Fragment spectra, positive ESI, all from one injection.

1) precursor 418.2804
86.0964	14
95.0856	16	C7H11+
107.0855	11	C8H11+
109.0649	10	C7H9O+
109.1013	53	C8H13+
113.0709	11
119.0856	32	C9H11+
121.1014	11	C9H13+
123.0806	15	C8H11O+
133.0652	10	C9H9O+
133.1016	19	C10H13+
135.1171	81	C10H15+
137.0964	15	C9H13O+
175.1483	45	C13H19+
180.1019	26	C10H14NO2+
193.1590	64	C13H21O+
211.1694	100	C13H23O2+
212.1729	11
Annotation?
The ion is C21H40NO7+. Retention time: 3.0 min.

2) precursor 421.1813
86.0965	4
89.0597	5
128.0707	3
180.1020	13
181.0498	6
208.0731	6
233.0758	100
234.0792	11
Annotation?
No annotation. Retention time: 3.1 min.

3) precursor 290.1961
71.0496	17	C4H7O+
81.0701	17	C6H9+
91.8879	14
93.0701	16	C7H9+
95.0857	17	C7H11+
97.0649	19	C6H9O+
99.0441	39	C5H7O2+
107.0858	19	C8H11+
109.0651	17	C7H9O+
109.1014	18	C8H13+
121.1014	15	C9H13+
123.0808	18	C8H11O+
170.1176	100	C9H16NO2+
178.0864	45
219.1383	17	C14H19O2+ (loss of H9NO3)
230.1213	15
237.1483	23	C14H21O3+ (loss of 2 H2O + NH3)
273.1847	22
What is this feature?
The ion is C14H28NO5+. Retention time: 3.1 min.

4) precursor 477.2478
71.0494	33	C4H7O+
89.0597	11	C4H9O2+
93.0699	9	C7H9+
99.0441	100	C5H7O2+
107.0856	10	C8H11+
139.0755	10	C8H11O2+
157.1010	17	C12H13+
171.1168	14	C13H15+
180.1017	14
183.1171	9	C14H15+
185.1328	9	C14H17+
197.1328	9	C15H17+
199.1486	12	C15H19+
225.1270	8	C16H17O+
227.1793	9	C17H23+
247.1324	9	C15H19O3+
273.1852	8	C18H25O2+
459.2368	9	C26H35O7+ (loss of H2O)
Which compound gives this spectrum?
The ion is C26H37O8+. Retention time: 3.2 min.

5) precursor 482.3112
99.0441	72	C5H7O2+
133.1014	33	C10H13+
173.0963	33	C12H13O+
191.1433	40	C13H19O+
209.1538	25	C13H21O2+
233.1536	29	C15H21O2+
245.1536	24	C16H21O2+
309.1850	28
351.1963	26	C23H27O3+
351.2314	46	C24H31O2+
369.2424	34	C24H33O3+
371.2214	28	C23H31O4+
383.2580	25	C25H35O3+ (loss of CH9NO4)
387.2529	27	C24H35O4+ (loss of C2H9NO3)
393.2424	41	C26H33O3+ (loss of H11NO4)
411.2529	100	C26H35O4+ (loss of H9NO3)
412.2563	35
429.2635	68	C26H37O5+ (loss of 2 H2O + NH3)
Best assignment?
Likely formula C26H40O7 ([M+NH4]+, ion C26H44NO7+). Retention time: 3.6 min.

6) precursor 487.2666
73.0286	5	C3H5O2+
80.0546	4
83.0854	3	C6H11+
89.0597	19
91.8881	4
97.0649	3	C6H9O+
99.0440	5	C5H7O2+
102.0675	5
126.0914	3
133.0862	7
133.1016	3	C10H13+
147.1171	3	C11H15+
168.1021	4
177.1125	5
180.1019	8
217.0813	3
341.9096	3
487.2663	100	C26H40NaO7+ precursor
Identity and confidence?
Likely formula C26H40O7 ([M+Na]+, ion C26H40NaO7+). This ion alone may not settle the call. Retention time: 3.6 min.

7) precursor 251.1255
59.0496	3	C3H7O+
81.0700	6	C6H9+
93.0698	5	C7H9+
95.0492	4	C6H7O+
105.0700	4	C8H9+
107.0855	5	C8H11+
109.1012	5	C8H13+
121.1012	5	C9H13+
127.1122	4	C8H15O+
133.1014	4	C10H13+
137.0601	25	C8H9O2+
147.1168	4	C11H15+
205.1336	4
229.0747	4
234.1489	7
235.1325	3
247.0852	6
251.1253	100	C12H20NaO4+ precursor
Best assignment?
The ion is C12H20NaO4+. This ion alone may not settle the call. Retention time: 3.6 min.

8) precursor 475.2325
67.0546	9	C5H7+
81.0701	7	C6H9+
93.0698	6	C7H9+
95.0491	100	C6H7O+
95.0856	7	C7H11+
99.0441	7	C5H7O2+
107.0857	9	C8H11+
119.0856	7	C9H11+
123.0807	10	C8H11O+
125.0963	8	C8H13O+
143.0859	8	C11H11+
180.1022	11
185.0965	13	C13H13O+
187.1123	6	C13H15O+
199.1121	10	C14H15O+
215.1068	7	C14H15O2+
379.1906	7	C24H27O4+ (loss of C2H8O4)
439.2105	8	C26H31O6+ (loss of 2 H2O)
Annotation?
Likely formula C26H34O8 ([M+H]+, ion C26H35O8+). Retention time: 3.7 min.

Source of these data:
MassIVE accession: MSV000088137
